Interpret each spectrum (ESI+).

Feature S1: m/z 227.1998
55.0541 11 C4H7+
57.0697 25 C4H9+
69.0696 14 C5H9+
71.0853 13 C5H11+
81.0696 14 C6H9+
83.0853 15 C6H11+
95.0852 29 C7H11+
97.1008 10 C7H13+
100.1116 11
109.1008 26 C8H13+
113.9633 13
116.9715 14
141.0906 12 C8H13O2+ loss of C6H14
145.9532 21
163.9637 18
175.1477 18 C13H19+ loss of CH8O2
191.1061 11
227.1999 100 C14H27O2+ precursor
ID: Composition C14H27O2+; not identified further. May be an in-source fragment. Confidence 0.99. tR 3.5 min.

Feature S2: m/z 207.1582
57.0333 5 C3H5O+
57.0697 2
59.0489 21 C3H7O+
73.0645 100 C4H9O+
74.0678 3
118.9659 4
130.9659 29
131.1061 4
131.9499 15
132.9451 2
148.9763 3
149.9605 4
162.9556 3
179.9710 2
ID: Likely formula C10H22O4 ([M+H]+, ion C10H23O4+). Likely class: Organooxygen compounds. Confidence 0.99. tR 4.3 min.
Chance of each structure for C10H22O4 [M+H]+: COCC(C)OCC(C)OCC(C)O: 37% | 2-[2-(2-methoxypropoxy)propoxy]propan-1-ol, COC(C)COC(C)COC(C)CO: 7% | 1-[2-(2-methoxypropoxy)propoxy]propan-2-ol, COC(C)COC(C)COCC(C)O: 5% | none of these: 51%

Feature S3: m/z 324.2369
57.0697 16 C4H9+
59.0490 58 C3H7O+
69.0697 16 C5H9+
71.0854 11 C5H11+
73.0281 27 C3H5O2+
74.0962 82
85.1009 9 C6H13+
87.0437 100 C4H7O2+
89.0594 17 C4H9O2+
101.0593 35 C5H9O2+
115.0749 36 C6H11O2+
117.0907 15 C6H13O2+
149.0227 12
217.8949 10
221.8747 10
223.8708 12
236.8773 13
254.8878 12
ID: Composition C15H34NO6+; not identified further. Confidence 0.98. tR 4.0 min.

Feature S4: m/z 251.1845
57.0333 9 C3H5O+
59.0489 100 C3H7O+
71.0489 4
73.0281 23 C3H5O2+
73.0645 18 C4H9O+
89.0594 4 C4H9O2+
101.0593 9 C5H9O2+
107.0851 4
117.0905 13 C6H13O2+
123.0799 5 C8H11O+
131.1062 6 C7H15O2+
133.9696 4
174.9920 10
175.1111 4
205.0149 5
205.1582 4
215.1423 4
233.1528 11
ID: Likely formula C12H26O5 ([M+H]+, ion C12H27O5+). Likely class: Organooxygen compounds. Confidence 0.99. tR 3.4 min.

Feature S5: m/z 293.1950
57.0697 41 C4H9+
58.0731 4
59.0489 14 C3H7O+
71.0853 41 C5H11+
72.0886 4
85.1009 27 C6H13+
86.1043 5
87.0438 9 C4H7O2+
89.0594 87 C4H9O2+
90.0627 8
99.1165 5 C7H15+
101.0593 97 C5H9O2+
102.0627 3
107.0699 100 C4H11O3+
108.0732 8
115.0750 6 C6H11O2+
123.0237 7
275.2573 4
ID: Likely formula C14H28O6 ([M+H]+, ion C14H29O6+). Confidence 0.97. tR 3.8 min.

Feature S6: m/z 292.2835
57.0697 39 C4H9+
59.0490 7 C3H7O+
71.0853 36 C5H11+
72.0887 2
85.1009 27 C6H13+
86.1042 2
89.0594 100
90.0627 5
99.1165 4 C7H15+
101.0593 19 C5H9O2+
107.0699 79 C4H11O3+
113.1320 2
133.0855 6
151.0959 7
275.2573 4
ID: Likely formula C16H34O3 ([M+NH4]+, ion C16H38NO3+). Likely class: Organooxygen compounds. Confidence 0.92. tR 4.2 min.
Chance of each structure for C16H34O3 [M+NH4]+: 2-(2-dodecoxyethoxy)ethanol, CCCCCCCCCCCCOCCOCCO: 34% | none of these: 66%

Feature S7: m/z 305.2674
57.0697 90 C4H9+
59.0490 12 C3H7O+
69.0696 11 C5H9+
71.0853 69 C5H11+
85.1009 61 C6H13+
87.0438 47 C4H7O2+
89.0594 100
99.1164 10 C7H15+
107.0698 25 C4H11O3+
111.1164 43 C8H15+
151.0961 18 C6H15O4+
199.1686 39
208.0024 20
227.2000 25 C14H27O2+ loss of C3H10O2
230.0596 28
235.8693 16
248.0701 12
253.8800 54
ID: Likely formula C17H36O4 ([M+H]+, ion C17H37O4+). Likely class: Organooxygen compounds. Confidence 0.99. tR 3.6 min.
Chance of each structure for C17H36O4 [M+H]+: 2-[2-(2-undecoxyethoxy)ethoxy]ethanol, CCCCCCCCCCCOCCOCCOCCO: 16% | none of these: 84%

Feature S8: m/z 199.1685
57.0697 46 C4H9+
69.0697 100 C5H9+
71.0489 22 C4H7O+
71.0853 20 C5H11+
83.0853 26 C6H11+
95.0852 16 C7H11+
111.1165 83 C8H15+ loss of C4H8O2
114.9713 21
121.1009 17 C9H13+ loss of C3H10O2
128.9504 29
130.9661 44
146.9609 21
148.9766 83
158.9484 24
171.9716 31
176.9588 62
181.1221 17
199.1687 88 C12H23O2+ precursor
ID: Composition C12H23O2+; not identified further. Confidence 0.99. tR 3.6 min.
Chance of each structure: Citronellyl acetate, CC(=O)OCCC(C)CCC=C(C)C as [M+H]+: 6% | 12-Hydroxy lauric acid, O=C(O)CCCCCCCCCCCO as [M+H-H2O]+: 4% | 4-(2,2,3-trimethylcyclopentyl)butanoic acid, CC1CCC(CCCC(=O)O)C1(C)C as [M+H]+: 4% | none of these: 86%

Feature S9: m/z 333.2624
57.0697 47 C4H9+
59.0489 5 C3H7O+
69.0696 3
71.0853 39 C5H11+
73.0282 5 C3H5O2+
85.1008 27 C6H13+
87.0437 17 C4H7O2+
89.0593 54
99.1165 3
107.0699 3
113.1321 2
133.0854 10
151.0959 14 C6H15O4+
227.1998 100 C14H27O2+
228.2030 10
ID: Likely formula C18H36O5 ([M+H]+, ion C18H37O5+). Likely class: Fatty Acyls. Confidence 0.99. tR 3.8 min.
Chance of each structure for C18H36O5 [M+H]+: 2-[2-(2-hydroxyethoxy)ethoxy]ethyl 2-butyloctanoate, CCCCCCC(CCCC)C(=O)OCCOCCOCCO: 9% | 2-[2-(2-hydroxyethoxy)ethoxy]ethyl dodecanoate, CCCCCCCCCCCC(=O)OCCOCCOCCO: 5% | none of these: 86%

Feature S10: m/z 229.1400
57.0697 11 C4H9+
60.0442 4
69.0697 7 C5H9+
71.0489 4 C4H7O+
71.0853 6 C5H11+
81.0695 9 C6H9+
83.0852 11 C6H11+
95.0852 21 C7H11+
97.1008 8 C7H13+
109.1007 14 C8H13+
119.0851 4 C9H11+
123.1164 4 C9H15+
133.1008 4 C10H13+ loss of H9NaO4
175.1475 13
181.0964 8
193.1581 7
207.0156 4
229.1403 100 C10H22NaO4+ precursor
ID: Likely formula C10H22O4 ([M+Na]+, ion C10H22NaO4+). Likely class: Organooxygen compounds. This ion alone may not settle the call. Confidence 0.92. tR 4.3 min.

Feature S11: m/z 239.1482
57.0697 11 C4H9+
59.0490 22 C3H7O+
69.0696 7 C5H9+
71.0490 8 C4H7O+
73.0282 48 C3H5O2+
81.0696 8 C6H9+
87.0438 17 C4H7O2+
89.0594 100 C4H9O2+
95.0852 10 C7H11+
99.0437 7 C5H7O2+
109.1007 12 C8H13+
119.0852 7 C9H11+
123.0799 8 C8H11O+
125.0957 7 C8H13O+
133.0855 43 C6H13O3+
133.1006 7
195.1221 45 C8H19O5+ loss of C2H4O
221.1528 9
ID: Composition C10H23O6+; not identified further. Likely class: Organooxygen compounds. May be an in-source fragment. Confidence 1.00. tR 3.6 min.

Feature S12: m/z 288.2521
57.0697 100 C4H9+
59.0490 6 C3H7O+
71.0853 84 C5H11+
73.0281 9 C3H5O2+
85.1009 53 C6H13+
87.0437 89 C4H7O2+
89.0594 35
95.0851 7 C7H11+
106.0859 10 C4H12NO2+
107.0699 29 C4H11O3+
109.1007 8 C8H13+
115.0751 6 C6H11O2+
144.0650 14
145.9529 7
227.1999 72 C14H27O2+ loss of C2H7NO
228.2031 7
237.9079 10
242.1745 12
ID: Composition C16H34NO3+; not identified further. Confidence 0.97. tR 3.7 min.

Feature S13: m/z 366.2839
57.0697 32 C4H9+
59.0490 31 C3H7O+
71.0853 21 C5H11+
74.0962 100
75.0996 17
85.1009 16 C6H13+
87.0437 44 C4H7O2+
89.0594 73 C4H9O2+
101.0593 41 C5H9O2+
115.0750 16 C6H11O2+
133.0853 32 C6H13O3+
151.0960 24 C6H15O4+
152.0991 16
164.8117 7
171.1373 28 C10H19O2+
195.1221 24 C8H19O5+
199.1689 33 C12H23O2+
349.2921 9
ID: Composition C18H40NO6+; not identified further. Confidence 0.99. tR 4.0 min.

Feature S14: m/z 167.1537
43.0177 2
44.0493 2 C2H6N+
58.0650 2 C3H8N+
70.0648 3 C4H8N+ loss of C6H11N
72.0806 36 C4H10N+ loss of C6H9N
84.9595 4
89.0595 2
97.0756 4 C5H9N2+ loss of C5H10
98.0963 2 C6H12N+ loss of C4H7N
107.0852 2 C8H11+ loss of C2H8N2
109.0644 2
111.0913 3 C6H11N2+ loss of C4H8
123.1165 4 C9H15+ loss of CH4N2
125.1069 7 C7H13N2+ loss of C3H6
126.9713 2
141.1382 8 C8H17N2+ loss of C2H2
151.0961 2
167.1537 100 C10H19N2+ precursor
ID: Composition C10H19N2+; not identified further. Confidence 0.95. tR 4.0 min.

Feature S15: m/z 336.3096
57.0697 26 C4H9+
59.0489 9 C3H7O+
71.0853 25 C5H11+
73.0645 2
85.1009 20 C6H13+
87.0437 18 C4H7O2+
89.0594 100
90.0627 3
97.1007 3
99.1164 3
107.0698 5 C4H11O3+
133.0855 27
151.0960 53 C6H15O4+
319.2831 4 C18H39O4+ loss of NH3
ID: [M+NH4]+ of C18H38O4: Triethylene Glycol Monododecyl Ether, CCCCCCCCCCCCOCCOCCOCCO, or an isomer much like it. Likely class: Organooxygen compounds. Confidence 0.91. tR 4.2 min.
Chance of each structure for C18H38O4 [M+NH4]+: Triethylene Glycol Monododecyl Ether, CCCCCCCCCCCCOCCOCCOCCO: 35% | 2-[2-[2-(10-methylundecoxy)ethoxy]ethoxy]ethanol, CC(C)CCCCCCCCCOCCOCCOCCO: 6% | 2-[2-[2-(3-methylundecoxy)ethoxy]ethoxy]ethanol, CCCCCCCCC(C)CCOCCOCCOCCO: 5% | 2-[2-[2-(9-methylundecoxy)ethoxy]ethoxy]ethanol, CCC(C)CCCCCCCCOCCOCCOCCO: 4% | 2-[2-[2-(5-methylundecoxy)ethoxy]ethoxy]ethanol, CCCCCCC(C)CCCCOCCOCCOCCO: 3% | none of these: 47%

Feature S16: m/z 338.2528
57.0697 23 C4H9+
59.0489 45 C3H7O+
71.0852 12 C5H11+
73.0283 8 C3H5O2+
74.0962 8
85.1009 10 C6H13+
86.1042 5
87.0437 100 C4H7O2+
88.0471 10
89.0593 53 C4H9O2+
90.0628 15
101.0593 62 C5H9O2+
133.0855 11 C6H13O3+
134.0890 6
151.0960 23 C6H15O4+
152.0994 11
171.1374 22 C10H19O2+
217.8955 7
ID: Likely formula C16H32O6 ([M+NH4]+, ion C16H36NO6+). Confidence 0.90. tR 4.1 min.

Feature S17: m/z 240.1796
57.0697 11 C4H9+
59.0490 11 C3H7O+
69.0696 10 C5H9+
71.0489 9 C4H7O+
73.0282 82 C3H5O2+
81.0696 9 C6H9+
89.0594 97 C4H9O2+
95.0852 10 C7H11+
99.0436 11 C5H7O2+
107.0699 9 C4H11O3+
107.0852 8 C8H11+
109.1009 10 C8H13+
133.0855 55
151.0961 10 C6H15O4+ loss of C4H11NO
177.1115 10 C8H17O4+ loss of C2H9NO
195.1221 100 C8H19O5+ loss of C2H7N
196.1256 7
205.1215 7
ID: Likely formula C10H22O5 ([M+NH4]+, ion C10H26NO5+). Confidence 0.97. tR 3.9 min.

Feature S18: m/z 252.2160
57.0333 9 C3H5O+
57.0697 8 C4H9+
59.0489 100 C3H7O+
71.0489 10 C4H7O+
73.0282 12 C3H5O2+
73.0645 66 C4H9O+
95.0852 7 C7H11+
101.0593 12 C5H9O2+
107.0852 7 C8H11+
117.0905 14 C6H13O2+
123.0799 7 C8H11O+
125.0956 7 C8H13O+
131.1062 17 C7H15O2+
149.0958 7
175.1113 7
217.1583 6
233.1530 7
235.1686 8
ID: Likely formula C12H26O4 ([M+NH4]+, ion C12H30NO4+). Likely class: Organooxygen compounds. Confidence 0.95. tR 4.2 min.

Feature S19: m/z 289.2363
57.0697 100 C4H9+
59.0490 7 C3H7O+
69.0697 7 C5H9+
71.0853 76 C5H11+
73.0282 8 C3H5O2+
85.1009 52 C6H13+
87.0438 83 C4H7O2+
88.0755 6
89.0594 27
106.0860 12
107.0699 24 C4H11O3+
144.0651 12
219.8973 6
227.2000 66 C14H27O2+ loss of C2H6O2
228.2033 7
237.9077 12
242.1749 10
248.9000 7
ID: Likely formula C16H32O4 ([M+H]+, ion C16H33O4+). Likely class: Fatty Acyls. Confidence 1.00. tR 3.8 min.

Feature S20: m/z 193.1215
46.0650 33
57.0334 9 C3H5O+
57.0697 22 C4H9+
59.0490 100 C3H7O+
73.0283 8 C3H5O2+
87.0438 10 C4H7O2+
93.0695 7 C7H9+
107.0852 8 C8H11+ loss of C4H6O2
119.0852 10 C9H11+ loss of C3H6O2
133.1009 20 C10H13+ loss of C2H4O2
135.0800 8 C9H11O+ loss of C3H6O
135.1165 23 C10H15+ loss of C2H2O2
137.0594 9 C8H9O2+ loss of C4H8
147.1163 14 C11H15+ loss of CH2O2
167.0552 11
175.1113 10 C12H15O+ loss of H2O
175.1478 20
193.1219 68 C12H17O2+ precursor
ID: Composition C12H17O2+; not identified further. Confidence 1.00. tR 3.8 min.

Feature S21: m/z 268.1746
57.0697 6 C4H9+
59.0489 7 C3H7O+
69.0697 4 C5H9+
71.0490 5 C4H7O+
73.0281 100 C3H5O2+
81.0696 4 C6H9+
89.0594 35 C4H9O2+
95.0852 6 C7H11+
98.9838 18
107.0851 5 C8H11+
109.1007 5 C8H13+
123.0801 5 C8H11O+
125.0956 6 C8H13O+
127.0748 6 C7H11O2+
133.0855 17 C6H13O3+
191.1426 4
195.1222 23 C8H19O5+ loss of C3H7NO
233.1528 7
ID: Likely formula C11H22O6 ([M+NH4]+, ion C11H26NO6+). Confidence 0.98. tR 3.6 min.

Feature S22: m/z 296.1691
57.0698 7 C4H9+
59.0490 100 C3H7O+
71.0854 7 C5H11+
73.0282 61 C3H5O2+
83.0852 7 C6H11+
87.0438 45 C4H7O2+
89.0593 21 C4H9O2+
95.0852 10 C7H11+
101.0593 21 C5H9O2+
109.1008 8 C8H13+
117.0906 30 C6H13O2+
121.1006 7 C9H13+
133.0856 11 C6H13O3+
133.1007 7 C10H13+
239.9299 11
251.1843 8
281.0500 44
283.0297 11
ID: Likely formula C12H22O7 ([M+NH4]+, ion C12H26NO7+). Confidence 0.93. tR 3.7 min.

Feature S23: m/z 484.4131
69.0696 99 C5H9+
81.0696 100 C6H9+
93.0695 40 C7H9+
95.0852 83 C7H11+
105.0695 44 C8H9+
107.0851 50 C8H11+
109.1008 96 C8H13+
111.1164 35 C8H15+
119.0852 66 C9H11+
121.1007 59 C9H13+
123.1165 43 C9H15+
133.1008 33 C10H13+
135.1163 45 C10H15+
147.1164 40 C11H15+
149.1320 32 C11H17+
161.1322 33 C12H17+
201.1632 27 C15H21+
203.1787 41 C15H23+
ID: Composition C32H54NO2+; not identified further. Confidence 1.00. tR 4.1 min.

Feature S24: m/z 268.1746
57.0696 5 C4H9+
59.0489 5 C3H7O+
69.0695 4 C5H9+
71.0489 4 C4H7O+
73.0281 100 C3H5O2+
81.0695 5 C6H9+
89.0593 32 C4H9O2+
95.0852 5 C7H11+
98.9838 14
99.0801 5 C6H11O+
107.0850 4
109.1008 4 C8H13+
125.0958 5 C8H13O+
127.0748 5 C7H11O2+
133.0854 17 C6H13O3+
195.1221 19 C8H19O5+ loss of C3H7NO
233.1528 4
245.0463 8
ID: Likely formula C11H22O6 ([M+NH4]+, ion C11H26NO6+). Confidence 0.97. tR 3.3 min.

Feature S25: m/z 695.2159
73.0282 24 C3H5O2+
73.0645 5 C4H9O+
80.0542 5
85.0645 8 C5H9O+
87.0437 33 C4H7O2+
87.0619 7
89.0594 100 C4H9O2+
101.0593 11 C5H9O2+
102.0670 8
103.0749 12 C5H11O2+
109.0749 8
124.0802 7
129.0906 9 C7H13O2+
131.0882 6
133.0855 61 C6H13O3+
147.1012 10 C7H15O3+
177.1116 18 C8H17O4+
191.1271 6 C9H19O4+
ID: Ion C32H39O17+; neutral C32H38O17, RDBE 14; structure open. tR 3.9 min.

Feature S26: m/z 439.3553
59.0490 41 C3H7O+
69.0697 66 C5H9+
81.0696 57 C6H9+
87.0437 100 C4H7O2+
89.0594 79
93.0695 35 C7H9+
95.0852 50 C7H11+
107.0851 39 C8H11+
109.1008 63 C8H13+
119.0852 46 C9H11+
121.1008 47 C9H13+
123.1163 41 C9H15+
127.1113 39 C8H15O+
133.0855 51
135.1164 44 C10H15+
227.1998 44 C14H27O2+
416.1176 45
439.3539 35 C30H47O2+ precursor
ID: Composition C30H47O2+; not identified further. Confidence 1.00. tR 3.9 min.

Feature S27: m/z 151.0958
43.0177 15 C2H3O+
43.0541 6 C3H7+
45.0333 100 C2H5O+
57.0696 6 C4H9+ loss of C2H6O4
59.0489 18 C3H7O+ loss of C3H8O3
73.0645 6 C4H9O+ loss of C2H6O3
81.0696 11
89.0593 70 C4H9O2+ loss of C2H6O2
93.0695 9
95.0852 8
105.0695 6
107.0851 13
109.0643 90
109.1007 17
123.0800 23
123.1163 16
126.0137 16
133.1007 10
ID: Likely formula C6H14O4 ([M+H]+, ion C6H15O4+). Confidence 0.99. tR 4.3 min.
Chance of each structure for C6H14O4 [M+H]+: Triethylene glycol, OCCOCCOCCO: 29% | none of these: 71%

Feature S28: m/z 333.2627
57.0697 27 C4H9+
59.0489 5 C3H7O+
71.0853 26 C5H11+
73.0282 3
73.0645 3
85.1009 21 C6H13+
87.0437 6 C4H7O2+
89.0594 100
99.1164 3
107.0699 7 C4H11O3+
133.0855 30
151.0960 40 C6H15O4+
195.1223 3
228.2032 3
319.2834 4
ID: Composition C18H37O5+; not identified further. Likely class: Organooxygen compounds. Confidence 0.99. tR 3.4 min.
Chance of each structure: 2-[2-[2-[2-[(E)-dec-1-enoxy]ethoxy]ethoxy]ethoxy]ethanol, CCCCCCCCC=COCCOCCOCCOCCO as [M+H]+: 17% | 3,6,9,12,15-Pentaoxatricosan-1-ol, CCCCCCCCOCCOCCOCCOCCOCCO as [M+H-H2O]+: 13% | none of these: 70%

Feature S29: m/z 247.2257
57.0697 66 C4H9+
59.0490 15 C3H7O+
69.0697 9 C5H9+
71.0853 66 C5H11+
73.0282 8 C3H5O2+
85.1009 58 C6H13+
89.0594 100
95.0851 6 C7H11+
107.0699 57 C4H11O3+
115.0750 8 C6H11O2+
121.1010 6 C9H13+
149.9605 18
192.9108 8
219.0898 18
219.9216 9
224.9266 21
225.0419 11
229.1216 7
ID: Likely formula C14H30O3 ([M+H]+, ion C14H31O3+). Confidence 0.97. tR 3.6 min.
Chance of each structure for C14H30O3 [M+H]+: 2-(2-decoxyethoxy)ethanol, CCCCCCCCCCOCCOCCO: 13% | none of these: 87%

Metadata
Source: Archangium primigenium
MS platform: Orbitrap Fusion
Run details: method: Orbitrap Fusion
Dataset: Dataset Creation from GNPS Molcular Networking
